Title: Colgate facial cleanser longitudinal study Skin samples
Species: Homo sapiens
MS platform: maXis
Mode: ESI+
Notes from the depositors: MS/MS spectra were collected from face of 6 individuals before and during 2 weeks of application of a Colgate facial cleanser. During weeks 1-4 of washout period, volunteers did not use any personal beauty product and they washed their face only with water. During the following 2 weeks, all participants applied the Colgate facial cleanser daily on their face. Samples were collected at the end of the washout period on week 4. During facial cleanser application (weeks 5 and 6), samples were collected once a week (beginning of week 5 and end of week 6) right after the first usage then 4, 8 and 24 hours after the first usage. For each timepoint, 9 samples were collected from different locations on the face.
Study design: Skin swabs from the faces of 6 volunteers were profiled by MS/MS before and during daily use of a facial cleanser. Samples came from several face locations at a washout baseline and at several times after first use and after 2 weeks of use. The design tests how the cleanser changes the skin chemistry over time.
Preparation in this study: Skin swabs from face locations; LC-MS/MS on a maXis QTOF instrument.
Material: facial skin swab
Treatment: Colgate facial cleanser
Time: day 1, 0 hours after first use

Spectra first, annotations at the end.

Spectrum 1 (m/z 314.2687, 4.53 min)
'97.105': 8; '98.067': 10; '112.119': 9; '149.062': 33; '198.057': 10; '212.205': 9; '239.113': 7; '240.153': 8; '243.138': 11; '248.240': 13 <C17H30N+ (CH6O3 lost)>; '259.174': 8; '260.241': 15; '277.220': 12; '278.247': 100 <C18H32NO+ (2 H2O lost)>; '279.249': 13; '295.188': 22; '295.229': 11; '296.234': 10; '296.258': 24 <C18H34NO2+ (H2O lost)>; '297.139': 8; '298.277': 8; '314.269': 29 <precursor>
Spectrum 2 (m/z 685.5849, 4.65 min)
'167.069': 2; '167.107': 2; '173.125': 1; '182.055': 2; '195.060': 1; '219.084': 2; '229.166': 2; '240.233': 100 <C15H30NO+>; '241.234': 13; '257.176': 1; '299.178': 2; '317.212': 2; '335.115': 1; '343.295': 44 <C19H39N2O3+>; '344.260': 1; '344.294': 7; '345.299': 2; '350.181': 2; '397.203': 2; '428.273': 2; '649.410': 2; '685.582': 15 <precursor>
Spectrum 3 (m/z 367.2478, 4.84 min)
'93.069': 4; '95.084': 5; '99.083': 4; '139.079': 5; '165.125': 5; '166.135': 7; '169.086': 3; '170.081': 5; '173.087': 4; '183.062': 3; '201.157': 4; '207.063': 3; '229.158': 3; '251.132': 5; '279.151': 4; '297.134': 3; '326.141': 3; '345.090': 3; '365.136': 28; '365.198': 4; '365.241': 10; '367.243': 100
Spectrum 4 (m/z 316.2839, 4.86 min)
'93.057': 5; '95.085': 10 <C7H11+>; '149.063': 23; '151.108': 6; '155.019': 5; '169.091': 6; '197.190': 6 <C13H25O+ (C5H13NO2 lost)>; '203.072': 6; '211.067': 6; '239.123': 5; '240.264': 5; '250.252': 25 <C17H32N+ (CH6O3 lost)>; '251.253': 13; '278.240': 12; '279.243': 6; '280.264': 100 <C18H34NO+ (2 H2O lost)>; '281.268': 26; '298.275': 30 <C18H36NO2+ (H2O lost)>; '299.165': 8; '299.217': 6; '301.067': 5; '316.287': 41 <precursor>
Spectrum 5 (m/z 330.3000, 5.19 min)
'91.054': 2; '111.121': 2; '121.065': 2; '143.103': 2; '203.127': 3; '211.203': 11; '212.213': 2; '228.231': 2; '239.108': 2; '255.126': 2; '264.270': 17 <C18H34N+ (CH6O3 lost)>; '265.270': 3; '274.255': 4; '277.264': 3; '278.198': 2; '292.268': 4; '294.280': 100 <C19H36NO+ (2 H2O lost)>; '295.221': 3; '295.278': 14; '312.291': 30 <C19H38NO2+ (H2O lost)>; '313.296': 6; '330.299': 33 <precursor>
Spectrum 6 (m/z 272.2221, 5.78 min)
'90.056': 100 <C3H8NO2+ (C12H22O lost)>; '91.058': 3; '95.087': 2; '109.101': 2; '183.175': 6 <C12H23O+ (C3H7NO2 lost)>; '254.213': 1; '272.223': 81 <precursor>
Spectrum 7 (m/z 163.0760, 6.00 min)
'105.035': 17 <C7H5O+ (C3H6O lost)>; '106.038': 8; '163.075': 100 <precursor>
Spectrum 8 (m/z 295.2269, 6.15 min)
'91.057': 7; '97.100': 5 <C7H13+ (C11H18O3 lost)>; '105.072': 6; '109.065': 3; '113.097': 3; '135.080': 3; '136.092': 3; '147.115': 7; '149.134': 3; '151.109': 7; '153.088': 5; '161.129': 3; '185.129': 5; '199.146': 4; '204.190': 3; '231.216': 5; '259.163': 3; '260.208': 3; '277.216': 100 <C18H29O2+ (H2O lost)>; '278.221': 18; '293.208': 5; '295.227': 23 <precursor>
Spectrum 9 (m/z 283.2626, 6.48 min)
'85.104': 14; '97.100': 43; '111.112': 13; '139.109': 12; '149.132': 23 <C11H17+ (C7H18O2 lost)>; '153.131': 15; '167.144': 31 <C11H19O+ (C7H16O lost)>; '168.147': 16; '177.162': 17; '181.161': 36; '185.153': 19 <C11H21O2+ (C7H14 lost)>; '195.174': 28 <C13H23O+ (C5H12O lost)>; '199.171': 32 <C12H23O2+ (C6H12 lost)>; '209.197': 20; '227.203': 17 <C14H27O2+ (C4H8 lost)>; '247.243': 91 <C18H31+ (2 H2O lost)>; '249.235': 16; '251.032': 12; '265.255': 100 <C18H33O+ (H2O lost)>; '266.260': 37; '267.235': 23 <C17H31O2+ (CH4 lost)>; '267.279': 18
Spectrum 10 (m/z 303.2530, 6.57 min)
'95.086': 9 <C7H11+>; '97.102': 3 <C7H13+>; '109.101': 6 <C8H13+ (C9H22O4 lost)>; '111.115': 5; '121.101': 4; '123.113': 3; '137.135': 9; '173.151': 3; '181.122': 2; '193.192': 6; '211.205': 100 <C14H27O+ (C3H8O3 lost)>; '212.205': 13; '223.105': 3; '227.201': 3; '229.215': 12 <C14H29O2+ (C3H6O2 lost)>; '230.221': 2; '255.215': 2; '268.171': 2; '285.243': 78 <C17H33O3+ (H2O lost)>; '286.245': 18; '287.258': 3; '289.163': 3
Spectrum 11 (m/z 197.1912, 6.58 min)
'81.071': 16 <C6H9+ (C7H16O lost)>; '83.086': 20 <C6H11+ (C7H14O lost)>; '95.087': 100 <C7H11+ (C6H14O lost)>; '109.099': 21; '123.117': 21 <C9H15+ (C4H10O lost)>; '133.107': 15; '163.150': 11 <C12H19+ (CH6O lost)>; '179.084': 8; '179.180': 27 <C13H23+ (H2O lost)>; '197.190': 20 <precursor>
Spectrum 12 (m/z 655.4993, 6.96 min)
'101.103': 2; '115.112': 48 <C7H15O+>; '117.091': 11 <C6H13O2+>; '162.116': 3; '165.109': 3; '173.154': 100 <C10H21O2+>; '174.157': 7; '175.133': 7 <C9H19O3+>; '191.166': 9; '211.076': 2; '231.194': 44 <C13H27O3+>; '233.179': 10; '234.179': 3; '249.205': 10 <C13H29O4+>; '255.234': 8 <C16H31O2+>; '289.238': 8 <C16H33O4+>; '291.215': 5; '349.260': 4; '481.360': 4; '483.361': 3; '653.423': 6; '655.500': 10 <precursor>
Spectrum 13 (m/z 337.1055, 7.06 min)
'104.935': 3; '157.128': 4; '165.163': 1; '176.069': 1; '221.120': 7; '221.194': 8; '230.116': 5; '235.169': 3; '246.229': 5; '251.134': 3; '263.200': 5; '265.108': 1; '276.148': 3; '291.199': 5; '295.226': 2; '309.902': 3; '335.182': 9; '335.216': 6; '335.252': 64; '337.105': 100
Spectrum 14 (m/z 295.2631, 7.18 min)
'83.053': 12; '97.066': 11 <C6H9O+ (C13H26O lost)>; '97.095': 9; '111.120': 14; '115.081': 10; '129.096': 12; '149.133': 22 <C11H17+ (C8H18O2 lost)>; '159.114': 9; '177.166': 22; '181.157': 17; '189.171': 14; '213.181': 11; '219.212': 36 <C16H27+ (C3H8O2 lost)>; '231.214': 12; '237.222': 100 <C16H29O+ (C3H6O lost)>; '245.223': 22; '246.227': 9; '255.234': 64 <C16H31O2+ (C3H4 lost)>; '256.230': 25; '263.238': 40 <C18H31O+ (CH4O lost)>; '276.273': 11; '295.264': 20 <precursor>
Spectrum 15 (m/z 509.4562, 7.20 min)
'97.103': 9 <C7H13+>; '109.099': 5; '127.147': 6; '135.116': 6 <C10H15+>; '143.110': 6; '163.150': 12; '167.145': 4; '171.134': 6; '181.160': 6 <C12H21O+>; '182.165': 4; '185.149': 7; '191.173': 6; '219.212': 36 <C16H27+>; '220.210': 4; '237.222': 83 <C16H29O+>; '238.225': 19; '255.233': 100 <C16H31O2+>; '256.239': 19; '466.338': 5; '473.431': 7; '491.444': 5 <C32H59O3+ (H2O lost)>; '507.331': 11
Spectrum 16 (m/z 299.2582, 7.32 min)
'93.069': 8 <C7H9+>; '98.069': 7; '99.079': 8; '110.102': 8; '111.085': 10; '121.103': 12 <C9H13+ (C9H22O3 lost)>; '123.119': 8; '135.117': 24 <C10H15+ (C8H20O3 lost)>; '151.113': 7 <C10H15O+ (C8H20O2 lost)>; '163.151': 7; '189.080': 7; '219.211': 74 <C16H27+ (C2H8O3 lost)>; '220.222': 8; '233.225': 6; '237.223': 100 <C16H29O+ (C2H6O2 lost)>; '238.222': 14; '239.233': 8; '255.234': 7 <C16H31O2+ (C2H4O lost)>; '271.222': 20; '281.250': 11 <C18H33O2+ (H2O lost)>; '283.264': 10; '299.260': 61 <precursor>
Spectrum 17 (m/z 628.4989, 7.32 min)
'87.044': 2 <C4H7O2+>; '89.061': 3 <C4H9O2+>; '117.093': 2 <C6H13O2+>; '127.150': 3; '133.087': 16 <C6H13O3+>; '134.091': 1; '141.161': 1; '175.100': 1; '177.112': 11 <C8H17O4+>; '178.119': 1; '221.143': 2; '239.156': 1; '283.175': 2 <C12H27O7+>; '285.282': 1 <C18H37O2+>; '329.309': 3; '415.248': 2; '503.332': 1; '611.473': 23 <C32H67O10+ (NH3 lost)>; '612.475': 9; '613.477': 2; '625.393': 2; '628.500': 100 <precursor>
Spectrum 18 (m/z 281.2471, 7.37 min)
'83.085': 9 <C6H11+ (C12H22O2 lost)>; '97.101': 32 <C7H13+ (C11H20O2 lost)>; '111.121': 8; '123.120': 10; '125.133': 11 <C9H17+ (C9H16O2 lost)>; '127.112': 8 <C8H15O+ (C10H18O lost)>; '135.118': 9 <C10H15+ (C8H18O2 lost)>; '143.104': 8; '149.132': 11 <C11H17+ (C7H16O2 lost)>; '153.171': 9; '161.137': 14; '163.152': 8; '165.129': 10; '165.165': 12 <C12H21+ (C6H12O2 lost)>; '175.151': 17; '179.143': 11 <C12H19O+ (C6H14O lost)>; '179.177': 13; '245.227': 45 <C18H29+ (2 H2O lost)>; '246.236': 10; '263.239': 100 <C18H31O+ (H2O lost)>; '264.243': 9; '281.247': 35 <precursor>
Spectrum 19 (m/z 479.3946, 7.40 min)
'85.102': 7 <C6H13+>; '87.044': 3 <C4H7O2+>; '89.060': 32; '99.116': 3 <C7H15+>; '113.131': 6; '117.092': 6 <C6H13O2+>; '133.087': 40; '141.162': 5; '177.113': 18; '178.117': 4; '197.227': 9 <C14H29+>; '221.140': 11; '239.154': 7; '241.257': 8; '283.175': 60 <C12H27O7+ (C14H28 lost)>; '284.177': 14; '285.278': 18 <C18H37O2+ (C8H18O5 lost)>; '329.306': 11 <C20H41O3+ (C6H14O4 lost)>; '435.372': 5 <C24H51O6+ (C2H4O lost)>; '463.268': 6; '477.316': 6; '479.394': 100 <precursor>
Spectrum 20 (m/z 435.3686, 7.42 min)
'89.059': 6; '90.063': 4; '97.103': 4; '117.092': 3 <C6H13O2+>; '132.104': 3; '133.086': 35; '177.113': 12; '195.117': 7; '197.227': 6 <C14H29+>; '209.119': 3; '239.149': 71 <C10H23O6+ (C14H28 lost)>; '239.232': 3; '240.152': 5; '241.257': 3; '285.283': 8; '309.234': 3; '329.304': 12 <C20H41O3+ (C4H10O3 lost)>; '330.322': 3; '391.337': 4; '433.262': 3; '433.293': 4; '435.367': 100 <precursor>
Spectrum 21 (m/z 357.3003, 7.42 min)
'95.087': 11 <C7H11+>; '97.064': 5; '111.115': 6; '118.086': 17; '121.103': 7 <C9H13+>; '125.097': 8 <C8H13O+>; '129.091': 5 <C7H13O2+>; '135.118': 6 <C10H15+>; '149.133': 8 <C11H17+>; '151.149': 5 <C11H19+>; '199.180': 6; '247.245': 34 <C18H31+ (C3H10O4 lost)>; '248.245': 12; '265.253': 100 <C18H33O+ (C3H8O3 lost)>; '266.254': 12; '283.263': 12 <C18H35O2+ (C3H6O2 lost)>; '284.267': 9; '333.303': 6; '338.309': 7; '339.290': 67 <C21H39O3+ (H2O lost)>; '340.294': 9; '357.302': 43 <precursor>
Spectrum 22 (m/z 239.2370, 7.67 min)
'81.070': 42 <C6H9+ (C10H22O lost)>; '83.087': 22 <C6H11+ (C10H20O lost)>; '85.066': 5 <C5H9O+ (C11H22 lost)>; '85.102': 58 <C6H13+ (C10H18O lost)>; '93.070': 5 <C7H9+ (C9H22O lost)>; '95.086': 100 <C7H11+ (C9H20O lost)>; '96.091': 8; '97.101': 32 <C7H13+ (C9H18O lost)>; '109.100': 57 <C8H13+ (C8H18O lost)>; '110.103': 5; '113.131': 5; '123.118': 29 <C9H15+ (C7H16O lost)>; '124.120': 7; '125.131': 15; '127.147': 5 <C9H19+ (C7H12O lost)>; '151.150': 6 <C11H19+ (C5H12O lost)>; '152.153': 6; '165.165': 9 <C12H21+ (C4H10O lost)>; '179.175': 5; '195.135': 6; '221.225': 7 <C16H29+ (H2O lost)>; '239.237': 45 <precursor>
Spectrum 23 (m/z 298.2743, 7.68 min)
'83.086': 3; '89.063': 2; '93.070': 1; '95.086': 6 <C7H11+>; '96.090': 2; '97.103': 1; '101.058': 1; '103.076': 4; '109.102': 3; '123.117': 2; '135.120': 1; '137.133': 2; '151.147': 1; '187.170': 2; '201.184': 1; '221.226': 2; '239.237': 42 <C16H31O+ (C2H5NO lost)>; '240.239': 8; '257.247': 100 <C16H33O2+ (C2H3N lost)>; '258.252': 16; '275.258': 17; '276.265': 2
Spectrum 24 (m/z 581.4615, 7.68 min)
'85.101': 5 <C6H13+>; '89.060': 11; '97.103': 6; '133.085': 51; '177.112': 40; '178.114': 5; '211.242': 6 <C15H31+>; '221.138': 15; '239.150': 6 <C10H23O6+>; '255.276': 8; '265.165': 4 <C12H25O6+>; '283.175': 10 <C12H27O7+>; '299.296': 23 <C19H39O2+>; '327.203': 9 <C14H31O8+>; '343.320': 12 <C21H43O3+>; '371.225': 43; '372.228': 10; '565.442': 4; '578.404': 4; '579.384': 7; '579.407': 7; '581.461': 100 <precursor>
Spectrum 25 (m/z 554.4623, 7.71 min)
'89.060': 8; '97.102': 3 <C7H13+>; '133.088': 19; '134.082': 2; '177.112': 8; '211.241': 4; '221.138': 6; '283.178': 3 <C12H27O7+>; '295.151': 2; '299.064': 3; '299.293': 4; '327.201': 14 <C14H31O8+>; '328.205': 3; '343.316': 3; '371.108': 6; '373.085': 3; '493.405': 8; '537.437': 64 <C29H61O8+ (NH3 lost)>; '538.437': 20 <C28H60NO8+ (CH4 lost)>; '539.442': 3; '552.375': 2; '554.463': 100 <precursor>

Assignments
1 (314.2687): Ion formula C18H36NO3+; adduct and structure open.
2 (685.5849): Ion formula C38H77N4O6+; adduct and structure open.
Possible structures for C19H38N2O3 [2M+H]+ (probability): 30% Lauramidopropyl betaine, CCCCCCCCCCCC(=O)NCCC[N+](C)(C)CC(=O)[O-]; 70% not listed
3 (367.2478): Unassigned.
4 (316.2839): Ion formula C18H38NO3+; adduct and structure open.
Possible structures for C18H37NO3 [M+H]+ (probability): 14% Prosopine, CC(O)CCCCCCCCCCC1CCC(O)C(CO)N1; 86% not listed
5 (330.3000): Likely formula C19H39NO3 ([M+H]+, ion C19H40NO3+).
6 (272.2221): Ion formula C15H30NO3+; adduct and structure open.
7 (163.0760): Ion formula C10H11O2+; adduct and structure open. Possibly formed in the source.
8 (295.2269): Likely formula C18H30O3 ([M+H]+, ion C18H31O3+).
9 (283.2626): Ion formula C18H35O2+; adduct and structure open.
10 (303.2530): Level 3: C17H34O4 | [M+H]+ | MG 14:0 or isomer. The spectrum gives chain length, not branching or attachment site.
11 (197.1912): Ion formula C13H25O+; adduct and structure open.
12 (655.4993): Likely formula C34H70O11 ([M+H]+, ion C34H71O11+). Class: Organooxygen compounds.
Possible structures for C34H70O11 [M+H]+ (probability): 23% CCCCOC(C)COC(C)COC(C)COC(C)COC(C)COC(C)COC(C)COC(C)COC(C)COC(C)CO; 8% CCCCOCC(C)OCC(C)OCC(C)OCC(C)OCC(C)OCC(C)OCC(C)OCC(C)OCC(C)OCC(C)O (in silico); 69% not listed
13 (337.1055): Not annotated.
14 (295.2631): Ion formula C19H35O2+; adduct and structure open.
15 (509.4562): Ion formula C32H61O4+; adduct and structure open.
16 (299.2582): Ion formula C18H35O3+; adduct and structure open.
17 (628.4989): Likely formula C32H66O10 ([M+NH4]+, ion C32H70NO10+).
Possible structures for C32H66O10 [M+NH4]+ (probability): 47% CCCCCCCCCCCCCCOCCOCCOCCOCCOCCOCCOCCOCCOCCO; 53% not listed
18 (281.2471): Ion formula C18H33O2+; adduct and structure open.
19 (479.3946): Likely formula C26H54O7 ([M+H]+, ion C26H55O7+). Class: Organooxygen compounds.
Possible structures for C26H54O7 [M+H]+ (probability): 47% 3,6,9,12,15,18-Hexaoxadotriacontan-1-ol, CCCCCCCCCCCCCCOCCOCCOCCOCCOCCOCCO; 53% not listed
20 (435.3686): Likely formula C24H50O6 ([M+H]+, ion C24H51O6+).
Possible structures for C24H50O6 [M+H]+ (probability): 37% CCCCCCCCCCCCCCOCCOCCOCCOCCOCCO; 63% not listed
21 (357.3003): Likely formula C21H40O4 ([M+H]+, ion C21H41O4+).
22 (239.2370): Ion formula C16H31O+; adduct and structure open.
23 (298.2743): Ion formula C18H36NO2+; adduct and structure open.
24 (581.4615): Likely formula C31H64O9 ([M+H]+, ion C31H65O9+).
Possible structures for C31H64O9 [M+H]+ (probability): 28% CCCCCCCCCCCCCCCOCCOCCOCCOCCOCCOCCOCCOCCO; 72% not listed
25 (554.4623): Ion formula C29H64NO8+; adduct and structure open. Class: Organooxygen compounds.
